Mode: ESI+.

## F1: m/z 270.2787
57.0707 34 C4H9+
60.0452 6 C2H6NO+
71.0862 39 C5H11+
92.8669 6
158.1545 28 C9H20NO+
192.9267 6
270.2791 100 precursor
Assignment: Likely formula C17H35NO ([M+H]+, ion C17H36NO+). Eluted at 10.7 min.
Ranked candidates for C17H35NO [M+H]+: N,N-bis(2-ethylhexyl)formamide, CCCCC(CC)CN(C=O)CC(CC)CCCC 15% | N,N-dioctylformamide, CCCCCCCCN(C=O)CCCCCCCC 6% | N-octylnonanamide, CCCCCCCCNC(=O)CCCCCCCC 4% | other 75%

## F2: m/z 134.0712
64.9280 17
65.0266 3
66.0345 5 C4H4N+ (loss of C3H4N2)
67.0423 3
80.0501 3 C5H6N+ (loss of C2H2N2)
86.8718 3
92.0375 8 C5H4N2+•
93.0452 48 C5H5N2+ (loss of C2H3N)
94.0530 33 C5H6N2+•
95.0610 3 C5H7N2+ (loss of C2HN)
105.0706 4
105.9544 2
107.0610 9 C6H7N2+ (loss of HCN)
107.0857 4
108.0687 7 C6H8N2+•
111.0557 3
123.9644 17
132.0557 15
134.0715 100 precursor
Assignment: Ion formula C7H8N3+; adduct and structure open. Eluted at 10.8 min.

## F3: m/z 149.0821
51.0459 2
52.0620 2
54.0348 2 C3H4N+ (loss of C4H5N3)
64.9279 3
65.0391 4 C5H5+ (loss of C2H4N4)
66.0344 9 C4H4N+ (loss of C3H5N3)
66.9271 2
67.0298 42 C3H3N2+ (loss of C4H6N2)
68.0500 4 C4H6N+ (loss of C3H3N3)
80.0499 8 C5H6N+ (loss of C2H3N3)
81.0451 9 C4H5N2+ (loss of C3H4N2)
82.0655 3 C5H8N+ (loss of C2HN3)
95.0608 3 C5H7N2+ (loss of C2H2N2)
105.0449 3 C6H5N2+ (loss of CH4N2)
105.9542 3
106.0399 6 C5H4N3+ (loss of C2H5N)
107.0608 38 C6H7N2+ (loss of CH2N2)
108.0562 23 C5H6N3+ (loss of C2H3N)
108.0686 29 C6H8N2+•
109.0640 4
109.0765 12 C6H9N2+ (loss of CN2)
110.0839 7
121.0286 12
121.0758 4
122.0715 39 C6H8N3+ (loss of HCN)
123.9645 8
124.9678 10
132.0550 4
140.0818 10
143.0713 3
149.0820 100 precursor
Assignment: Ion formula C7H9N4+; adduct and structure open. Eluted at 10.9 min.

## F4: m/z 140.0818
56.0503 15 C3H6N+ (loss of C3H4N2O)
57.0455 7 C2H5N2+ (loss of C4H5NO)
57.9355 8
58.0294 10 C2H4NO+ (loss of C4H6N2)
58.0658 5 C3H8N+ (loss of C3H2N2O)
70.0658 4 C4H8N+ (loss of C2H2N2O)
71.0609 5 C3H7N2+ (loss of C3H3NO)
73.0768 4
74.0972 13
81.0450 3
82.0658 11 C5H8N+ (loss of CH2N2O)
95.0608 7 C5H7N2+ (loss of CH3NO)
96.0814 4
97.0652 3
97.0764 15 C5H9N2+ (loss of HNCO)
98.0469 3
98.0717 100 C4H8N3+ (loss of C2H2O)
98.0969 6
98.9619 4
99.0556 13 C4H7N2O+ (loss of C2H3N)
99.0750 4
99.0921 13
111.0920 5
116.9722 51
122.0714 62 C6H8N3+ (loss of H2O)
122.0960 3
123.0919 9
140.0817 51 precursor
Assignment: Likely formula C6H9N3O ([M+H]+, ion C6H10N3O+). Eluted at 10.9 min.

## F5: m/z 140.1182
56.0503 14 C3H6N+ (loss of C4H8N2)
57.0455 6 C2H5N2+ (loss of C5H9N)
57.9355 8
58.0294 6
58.0659 7 C3H8N+ (loss of C4H6N2)
59.0611 5 C2H7N2+ (loss of C5H7N)
70.0657 3
71.0609 5 C3H7N2+ (loss of C4H7N)
72.0816 6 C4H10N+ (loss of C3H4N2)
73.0766 4 C3H9N2+ (loss of C4H5N)
74.0971 13 C4H12N+ (loss of C3H2N2)
82.0657 10 C5H8N+ (loss of C2H6N2)
82.9148 3
83.0610 4 C4H7N2+ (loss of C3H7N)
95.0609 8 C5H7N2+ (loss of C2H7N)
95.0858 3
96.0811 5 C6H10N+ (loss of CH4N2)
97.0765 14 C5H9N2+ (loss of C2H5N)
98.0717 100 C4H8N3+ (loss of C3H6)
98.0970 5 C6H12N+ (loss of CH2N2)
98.9618 7
98.9851 3
99.0558 16
99.0750 4
99.0922 16 C5H11N2+ (loss of C2H3N)
111.0919 5 C6H11N2+ (loss of CH3N)
113.9641 5
113.9850 3
116.9721 77
122.0714 70
123.0548 5
123.0918 11 C7H11N2+ (loss of NH3)
140.1181 69 precursor
Assignment: Ion formula C7H14N3+; adduct and structure open. Eluted at 11.0 min.

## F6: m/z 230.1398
65.0062 4
80.1013 5
147.0667 8 C7H7N4+ (loss of C5H9N)
148.0868 14 C8H10N3+ (loss of C4H6N2)
149.0704 7 C6H7N5+•
188.0933 6 C9H10N5+ (loss of C3H6)
230.1400 100 precursor
Assignment: Ion formula C12H16N5+; adduct and structure open. This ion alone may not settle the call. Eluted at 11.2 min.

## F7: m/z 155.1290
71.0609 6 C3H7N2+ (loss of C4H8N2)
72.0814 19 C4H10N+ (loss of C3H5N3)
85.0762 11 C4H9N2+ (loss of C3H6N2)
88.8938 6
97.0652 9
97.0766 16 C5H9N2+ (loss of C2H6N2)
105.9544 7
111.0920 18 C6H11N2+ (loss of CH4N2)
112.0873 22 C5H10N3+ (loss of C2H5N)
113.1073 9 C6H13N2+ (loss of CH2N2)
114.1030 61 C5H12N3+ (loss of C2H3N)
137.1064 10
138.1024 17 C7H12N3+ (loss of NH3)
155.1292 100 precursor
Assignment: Ion formula C7H15N4+; adduct and structure open. Eluted at 11.3 min.

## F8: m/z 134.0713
52.0190 2
54.0347 1
56.0377 1
64.9280 6
65.0267 4 C4H3N+•
66.0314 1
66.0345 5 C4H4N+ (loss of C3H4N2)
67.0299 2 C3H3N2+ (loss of C4H5N)
67.0424 2
68.0139 1
80.0502 2 C5H6N+ (loss of C2H2N2)
81.0455 2
82.0529 1
84.0324 2
91.0547 1
92.0375 8 C5H4N2+•
93.0452 43 C5H5N2+ (loss of C2H3N)
94.0531 24 C5H6N2+•
95.0609 4 C5H7N2+ (loss of C2HN)
105.0453 4 C6H5N2+ (loss of CH3N)
106.0407 2 C5H4N3+ (loss of C2H4)
106.0530 4
107.0483 2
107.0609 10 C6H7N2+ (loss of HCN)
108.0563 2 C5H6N3+ (loss of C2H2)
108.0687 6 C6H8N2+•
111.0558 2
118.0406 1
118.0656 1
120.0560 2
123.9646 4
125.0715 1
132.0558 11
134.0715 100 precursor
Assignment: Ion formula C7H8N3+; adduct and structure open. Eluted at 11.4 min.

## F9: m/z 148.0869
64.9280 20
65.0266 2
66.0345 21 C4H4N+ (loss of C4H6N2)
67.0298 80 C3H3N2+ (loss of C5H7N)
68.0502 2
79.0296 4 C4H3N2+ (loss of C4H7N)
80.0501 6 C5H6N+ (loss of C3H4N2)
81.0454 7 C4H5N2+ (loss of C4H5N)
83.0611 3
93.0452 3
94.0655 2
95.0608 3
105.0451 8 C6H5N2+ (loss of C2H5N)
105.0697 2
105.9542 8
106.0406 6 C5H4N3+ (loss of C3H6)
107.0608 61 C6H7N2+ (loss of C2H3N)
108.0566 11 C5H6N3+ (loss of C3H4)
108.0687 19 C6H8N2+•
109.0642 2
109.0761 2
120.0558 5 C6H6N3+ (loss of C2H4)
121.0292 2
121.0633 2
121.0761 11 C7H9N2+ (loss of HCN)
122.0715 32 C6H8N3+ (loss of C2H2)
123.9646 76
124.9683 12
125.0710 5
132.0557 3 C7H6N3+ (loss of CH4)
140.0820 11
146.0714 2
148.0870 100 precursor
Assignment: Ion formula C8H10N3+; adduct and structure open. Eluted at 11.8 min.

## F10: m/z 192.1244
56.0501 8 C3H6N+
59.0612 9 C2H7N2+
59.9425 4
68.0503 10 C4H6N+
70.0656 6 C4H8N+
75.0308 5
80.0505 6 C5H6N+
95.0609 9 C5H7N2+ (loss of C4H7N3)
98.0715 8 C4H8N3+ (loss of C5H6N2)
109.0762 29 C6H9N2+ (loss of C3H5N3)
110.0718 31 C5H8N3+ (loss of C4H6N2)
112.0872 10 C5H10N3+ (loss of C4H4N2)
119.0499 5
121.0766 5 C7H9N2+ (loss of C2H5N3)
122.0716 5 C6H8N3+ (loss of C3H6N2)
124.0869 7 C6H10N3+ (loss of C3H4N2)
132.9869 6
134.0717 13 C7H8N3+ (loss of C2H6N2)
136.0870 7 C7H10N3+ (loss of C2H4N2)
138.1028 5 C7H12N3+ (loss of C2H2N2)
148.0871 12 C8H10N3+ (loss of CH4N2)
149.0817 24 C7H9N4+ (loss of C2H5N)
150.0663 6
150.1026 21 C8H12N3+ (loss of CH2N2)
151.0983 29 C7H11N4+ (loss of C2H3N)
151.1088 7
152.1057 19 C7H12N4+•
165.1138 7 C8H13N4+ (loss of HCN)
175.0979 27 C9H11N4+ (loss of NH3)
175.9149 5
176.1182 6
184.9561 5
188.7932 5
192.1243 100 precursor
Assignment: Ion formula C9H14N5+; adduct and structure open. Eluted at 12.7 min.

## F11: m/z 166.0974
83.0609 9 C4H7N2+ (loss of C4H5NO)
84.0450 3
102.9566 2
115.9643 15
116.9723 6
124.0871 100 C6H10N3+ (loss of C2H2O)
125.0717 5 C6H9N2O+ (loss of C2H3N)
125.0828 5
125.0902 6
133.9744 5
148.0869 5 C8H10N3+ (loss of H2O)
166.0975 19 precursor
Assignment: Likely formula C8H11N3O ([M+H]+, ion C8H12N3O+). Eluted at 13.7 min.

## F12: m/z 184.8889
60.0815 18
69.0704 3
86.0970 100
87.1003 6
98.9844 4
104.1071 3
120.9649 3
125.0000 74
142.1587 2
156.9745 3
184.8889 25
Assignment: Unassigned. Eluted at 13.9 min.

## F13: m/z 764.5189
55.0551 3
60.0816 4
67.0549 6 C5H7+
68.0403 3
79.0545 3
81.0704 7 C6H9+
86.0969 9 C5H12N+
91.0548 5 C7H7+
93.0706 4
95.0861 10 C7H11+
104.0192 3
105.0705 3
108.8436 3
109.1015 3
117.0703 3
124.9999 3
184.0733 100 C5H15NO4P+
185.0769 24
186.0779 16
258.0861 3
339.2893 9
427.9556 4
604.7146 4
623.5032 6
713.6616 4
Assignment: Ion formula C43H75NO8P+; adduct and structure open. Eluted at 13.9 min.

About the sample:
Acquired on: Q Exactive
Run type: blank
Method: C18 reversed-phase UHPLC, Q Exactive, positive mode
Data set: Lab Serum Samples - No Phree Kit 020520
